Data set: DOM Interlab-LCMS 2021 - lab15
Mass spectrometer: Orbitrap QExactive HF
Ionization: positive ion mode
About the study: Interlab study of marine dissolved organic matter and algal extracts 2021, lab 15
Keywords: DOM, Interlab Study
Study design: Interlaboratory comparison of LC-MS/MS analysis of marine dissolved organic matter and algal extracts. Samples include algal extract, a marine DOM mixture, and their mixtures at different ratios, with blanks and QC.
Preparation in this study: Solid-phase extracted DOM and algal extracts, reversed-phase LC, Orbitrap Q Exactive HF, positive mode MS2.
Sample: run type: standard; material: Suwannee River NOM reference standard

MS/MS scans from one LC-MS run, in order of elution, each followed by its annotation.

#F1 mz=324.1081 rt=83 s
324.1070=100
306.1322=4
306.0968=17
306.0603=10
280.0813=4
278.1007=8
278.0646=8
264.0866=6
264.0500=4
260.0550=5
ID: Unknown.

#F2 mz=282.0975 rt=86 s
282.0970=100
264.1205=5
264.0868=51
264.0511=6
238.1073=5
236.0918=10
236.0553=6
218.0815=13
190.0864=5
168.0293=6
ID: C13H16NO6+; most likely C13H15NO6 as [M+H]+. No structure assigned. Confidence 0.93.
Peaks: 282.0970 precursor; 264.0868 C13H14NO5+ (H2O lost); 236.0918 C12H14NO4+ (CH2O2 lost); 218.0815 C12H12NO3+ (CH2O2 + H2O lost); 190.0864 C11H12NO2+ (C2H4O4 lost); 168.0293 C7H6NO4+ (C6H10O2 lost)

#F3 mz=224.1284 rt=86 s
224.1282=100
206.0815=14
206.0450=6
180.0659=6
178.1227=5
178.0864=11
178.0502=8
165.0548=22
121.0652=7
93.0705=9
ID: Composition C12H18NO3+; not identified further. Confidence 0.99.
Peaks: 224.1282 precursor; 180.0659 C9H10NO3+ (C3H8 lost); 178.1227 C11H16NO+ (CH2O2 lost); 178.0864 C10H12NO2+ (C2H6O lost); 165.0548 C9H9O3+ (C3H9N lost); 121.0652 C8H9O+ (C4H9NO2 lost); 93.0705 C7H9+ (C5H9NO3 lost)

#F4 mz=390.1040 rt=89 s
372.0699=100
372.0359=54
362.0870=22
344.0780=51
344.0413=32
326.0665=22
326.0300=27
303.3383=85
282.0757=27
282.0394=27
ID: Unknown.

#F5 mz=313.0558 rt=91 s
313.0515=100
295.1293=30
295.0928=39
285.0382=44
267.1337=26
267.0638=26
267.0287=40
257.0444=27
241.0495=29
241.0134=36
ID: No confident match or formula.

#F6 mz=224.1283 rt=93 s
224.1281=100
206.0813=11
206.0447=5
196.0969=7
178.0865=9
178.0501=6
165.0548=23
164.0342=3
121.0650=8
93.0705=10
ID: Composition C12H18NO3+; not identified further. Confidence 0.99.
Peaks: 224.1281 precursor; 196.0969 C10H14NO3+ (C2H4 lost); 178.0865 C10H12NO2+ (C2H6O lost); 165.0548 C9H9O3+ (C3H9N lost); 121.0650 C8H9O+ (C4H9NO2 lost); 93.0705 C7H9+ (C5H9NO3 lost)

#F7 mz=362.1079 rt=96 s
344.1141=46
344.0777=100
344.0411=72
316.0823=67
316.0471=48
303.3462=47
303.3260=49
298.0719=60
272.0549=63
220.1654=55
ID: No annotation.

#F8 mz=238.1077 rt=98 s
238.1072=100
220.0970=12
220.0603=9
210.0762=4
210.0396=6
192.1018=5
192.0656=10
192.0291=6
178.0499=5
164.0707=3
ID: Composition C12H16NO4+; not identified further. Confidence 0.97.
Peaks: 238.1072 precursor; 220.0970 C12H14NO3+ (H2O lost); 210.0762 C10H12NO4+ (C2H4 lost); 192.1018 C11H14NO2+ (CH2O2 lost); 192.0656 C10H10NO3+ (C2H6O lost); 178.0499 C9H8NO3+ (C3H8O lost); 164.0707 C9H10NO2+ (C3H6O2 lost)

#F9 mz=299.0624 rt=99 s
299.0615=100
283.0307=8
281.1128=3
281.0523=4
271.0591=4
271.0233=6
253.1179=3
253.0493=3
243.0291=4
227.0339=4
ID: Not annotated.

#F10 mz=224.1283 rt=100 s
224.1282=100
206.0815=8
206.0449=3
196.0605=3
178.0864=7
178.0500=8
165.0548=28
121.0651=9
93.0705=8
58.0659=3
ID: Composition C12H18NO3+; not identified further. Confidence 1.00.
Peaks: 224.1282 precursor; 178.0864 C10H12NO2+ (C2H6O lost); 165.0548 C9H9O3+ (C3H9N lost); 121.0651 C8H9O+ (C4H9NO2 lost); 93.0705 C7H9+ (C5H9NO3 lost); 58.0659 C3H8N+ (C9H10O3 lost)

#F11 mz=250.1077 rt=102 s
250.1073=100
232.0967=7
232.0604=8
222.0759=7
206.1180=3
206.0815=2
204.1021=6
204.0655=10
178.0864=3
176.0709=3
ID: Composition C13H16NO4+; not identified further. Confidence 0.99.
Peaks: 250.1073 precursor; 206.1180 C12H16NO2+ (CO2 lost); 206.0815 C11H12NO3+ (C2H4O lost); 204.1021 C12H14NO2+ (CH2O2 lost); 204.0655 C11H10NO3+ (C2H6O lost); 178.0864 C10H12NO2+ (C3H4O2 lost); 176.0709 C10H10NO2+ (C3H6O2 lost)

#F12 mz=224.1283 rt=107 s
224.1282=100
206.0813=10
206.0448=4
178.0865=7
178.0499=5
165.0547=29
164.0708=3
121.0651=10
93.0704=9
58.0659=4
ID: Composition C12H18NO3+; not identified further. Confidence 1.00.
Peaks: 224.1282 precursor; 178.0865 C10H12NO2+ (C2H6O lost); 165.0547 C9H9O3+ (C3H9N lost); 164.0708 C9H10NO2+ (C3H8O lost); 121.0651 C8H9O+ (C4H9NO2 lost); 93.0704 C7H9+ (C5H9NO3 lost); 58.0659 C3H8N+ (C9H10O3 lost)

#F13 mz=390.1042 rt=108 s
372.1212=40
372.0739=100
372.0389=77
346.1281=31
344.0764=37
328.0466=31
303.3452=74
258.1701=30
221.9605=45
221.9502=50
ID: Not annotated.

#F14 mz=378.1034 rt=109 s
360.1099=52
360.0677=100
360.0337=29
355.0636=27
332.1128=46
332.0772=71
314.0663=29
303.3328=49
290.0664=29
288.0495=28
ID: No annotation.

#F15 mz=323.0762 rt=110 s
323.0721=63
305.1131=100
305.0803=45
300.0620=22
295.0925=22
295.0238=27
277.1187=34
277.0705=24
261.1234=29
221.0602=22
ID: Not annotated.

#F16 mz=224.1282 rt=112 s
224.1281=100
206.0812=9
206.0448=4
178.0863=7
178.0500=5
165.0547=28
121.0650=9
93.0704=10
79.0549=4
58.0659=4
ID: Composition C12H18NO3+; not identified further. Confidence 1.00.
Peaks: 224.1281 precursor; 178.0863 C10H12NO2+ (C2H6O lost); 165.0547 C9H9O3+ (C3H9N lost); 121.0650 C8H9O+ (C4H9NO2 lost); 93.0704 C7H9+ (C5H9NO3 lost); 79.0549 C6H7+ (C6H11NO3 lost); 58.0659 C3H8N+ (C9H10O3 lost)

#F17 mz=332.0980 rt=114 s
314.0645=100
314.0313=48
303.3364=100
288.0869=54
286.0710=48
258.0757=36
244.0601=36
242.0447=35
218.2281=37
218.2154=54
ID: Unassigned.

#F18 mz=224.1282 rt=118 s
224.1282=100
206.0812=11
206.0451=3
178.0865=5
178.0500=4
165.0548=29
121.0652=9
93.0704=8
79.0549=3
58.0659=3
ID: Composition C12H18NO3+; not identified further. Confidence 1.00.
Peaks: 224.1282 precursor; 178.0865 C10H12NO2+ (C2H6O lost); 165.0548 C9H9O3+ (C3H9N lost); 121.0652 C8H9O+ (C4H9NO2 lost); 93.0704 C7H9+ (C5H9NO3 lost); 79.0549 C6H7+ (C6H11NO3 lost); 58.0659 C3H8N+ (C9H10O3 lost)

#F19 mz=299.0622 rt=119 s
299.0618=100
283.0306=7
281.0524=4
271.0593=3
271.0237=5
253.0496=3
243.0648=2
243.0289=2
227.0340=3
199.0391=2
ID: No confident match or formula.

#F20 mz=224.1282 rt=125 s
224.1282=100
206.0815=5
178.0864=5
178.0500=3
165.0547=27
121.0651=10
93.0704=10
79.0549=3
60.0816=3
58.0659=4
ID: Composition C12H18NO3+; not identified further. Confidence 1.00.
Peaks: 224.1282 precursor; 178.0864 C10H12NO2+ (C2H6O lost); 165.0547 C9H9O3+ (C3H9N lost); 121.0651 C8H9O+ (C4H9NO2 lost); 93.0704 C7H9+ (C5H9NO3 lost); 79.0549 C6H7+ (C6H11NO3 lost); 60.0816 C3H10N+ (C9H8O3 lost); 58.0659 C3H8N+ (C9H10O3 lost)

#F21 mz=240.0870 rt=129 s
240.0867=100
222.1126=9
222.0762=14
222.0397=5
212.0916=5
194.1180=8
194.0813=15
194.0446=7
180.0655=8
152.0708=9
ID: C11H14NO5+; most likely C11H13NO5 as [M+H]+. No structure assigned. Confidence 0.91.
Peaks: 240.0867 precursor; 222.0762 C11H12NO4+ (H2O lost); 194.0813 C10H12NO3+ (CH2O2 lost); 180.0655 C9H10NO3+ (C2H4O2 lost); 152.0708 C8H10NO2+ (C3H4O3 lost)

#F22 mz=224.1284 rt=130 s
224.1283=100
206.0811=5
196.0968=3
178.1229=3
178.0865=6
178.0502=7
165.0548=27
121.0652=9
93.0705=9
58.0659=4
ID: Composition C12H18NO3+; not identified further. Confidence 1.00.
Peaks: 224.1283 precursor; 196.0968 C10H14NO3+ (C2H4 lost); 178.1229 C11H16NO+ (CH2O2 lost); 178.0865 C10H12NO2+ (C2H6O lost); 165.0548 C9H9O3+ (C3H9N lost); 121.0652 C8H9O+ (C4H9NO2 lost); 93.0705 C7H9+ (C5H9NO3 lost); 58.0659 C3H8N+ (C9H10O3 lost)

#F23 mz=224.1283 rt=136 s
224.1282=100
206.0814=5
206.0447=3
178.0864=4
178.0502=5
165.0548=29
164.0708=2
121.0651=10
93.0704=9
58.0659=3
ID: Composition C12H18NO3+; not identified further. Confidence 1.00.
Peaks: 224.1282 precursor; 178.0864 C10H12NO2+ (C2H6O lost); 165.0548 C9H9O3+ (C3H9N lost); 164.0708 C9H10NO2+ (C3H8O lost); 121.0651 C8H9O+ (C4H9NO2 lost); 93.0704 C7H9+ (C5H9NO3 lost); 58.0659 C3H8N+ (C9H10O3 lost)

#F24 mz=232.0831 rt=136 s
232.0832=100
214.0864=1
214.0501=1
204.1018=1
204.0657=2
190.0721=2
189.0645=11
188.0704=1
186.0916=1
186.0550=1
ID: Not annotated.

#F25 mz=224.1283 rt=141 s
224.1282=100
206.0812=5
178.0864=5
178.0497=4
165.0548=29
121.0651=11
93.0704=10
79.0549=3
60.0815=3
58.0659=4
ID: Composition C12H18NO3+; not identified further. Confidence 1.00.
Peaks: 224.1282 precursor; 178.0864 C10H12NO2+ (C2H6O lost); 165.0548 C9H9O3+ (C3H9N lost); 121.0651 C8H9O+ (C4H9NO2 lost); 93.0704 C7H9+ (C5H9NO3 lost); 79.0549 C6H7+ (C6H11NO3 lost); 60.0815 C3H10N+ (C9H8O3 lost); 58.0659 C3H8N+ (C9H10O3 lost)

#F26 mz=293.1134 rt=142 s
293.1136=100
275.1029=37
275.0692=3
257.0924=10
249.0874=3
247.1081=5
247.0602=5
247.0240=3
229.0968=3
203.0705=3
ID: Ion formula probably C14H17N2O5+. Confidence 0.90.
Peaks: 293.1136 precursor; 275.1029 C14H15N2O4+ (H2O lost); 257.0924 C14H13N2O3+ (2 H2O lost); 249.0874 C12H13N2O4+ (C2H4O lost); 247.1081 C13H15N2O3+ (CH2O2 lost); 247.0602 C13H11O5+ (CH6N2 lost); 203.0705 C12H11O3+ (C2H6N2O2 lost)

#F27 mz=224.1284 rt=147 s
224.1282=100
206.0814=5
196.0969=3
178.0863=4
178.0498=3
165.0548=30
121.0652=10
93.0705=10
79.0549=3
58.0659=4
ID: Composition C12H18NO3+; not identified further. Confidence 1.00.
Peaks: 224.1282 precursor; 196.0969 C10H14NO3+ (C2H4 lost); 178.0863 C10H12NO2+ (C2H6O lost); 165.0548 C9H9O3+ (C3H9N lost); 121.0652 C8H9O+ (C4H9NO2 lost); 93.0705 C7H9+ (C5H9NO3 lost); 79.0549 C6H7+ (C6H11NO3 lost); 58.0659 C3H8N+ (C9H10O3 lost)

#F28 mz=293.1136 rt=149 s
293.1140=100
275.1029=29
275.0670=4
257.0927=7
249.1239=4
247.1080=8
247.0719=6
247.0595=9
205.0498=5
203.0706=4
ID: Ion formula probably C14H17N2O5+. Confidence 0.84.
Peaks: 293.1140 precursor; 275.1029 C14H15N2O4+ (H2O lost); 257.0927 C14H13N2O3+ (2 H2O lost); 249.1239 C13H17N2O3+ (CO2 lost); 247.1080 C13H15N2O3+ (CH2O2 lost); 247.0719 C12H11N2O4+ (C2H6O lost); 205.0498 C11H9O4+ (C3H8N2O lost); 203.0706 C12H11O3+ (C2H6N2O2 lost)

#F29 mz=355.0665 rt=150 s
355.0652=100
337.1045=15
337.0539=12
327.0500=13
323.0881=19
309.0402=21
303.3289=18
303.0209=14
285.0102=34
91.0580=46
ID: No annotation.

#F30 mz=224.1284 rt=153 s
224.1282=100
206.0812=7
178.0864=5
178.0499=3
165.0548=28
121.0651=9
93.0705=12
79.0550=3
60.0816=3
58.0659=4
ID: Composition C12H18NO3+; not identified further. Confidence 1.00.
Peaks: 224.1282 precursor; 178.0864 C10H12NO2+ (C2H6O lost); 165.0548 C9H9O3+ (C3H9N lost); 121.0651 C8H9O+ (C4H9NO2 lost); 93.0705 C7H9+ (C5H9NO3 lost); 79.0550 C6H7+ (C6H11NO3 lost); 60.0816 C3H10N+ (C9H8O3 lost); 58.0659 C3H8N+ (C9H10O3 lost)
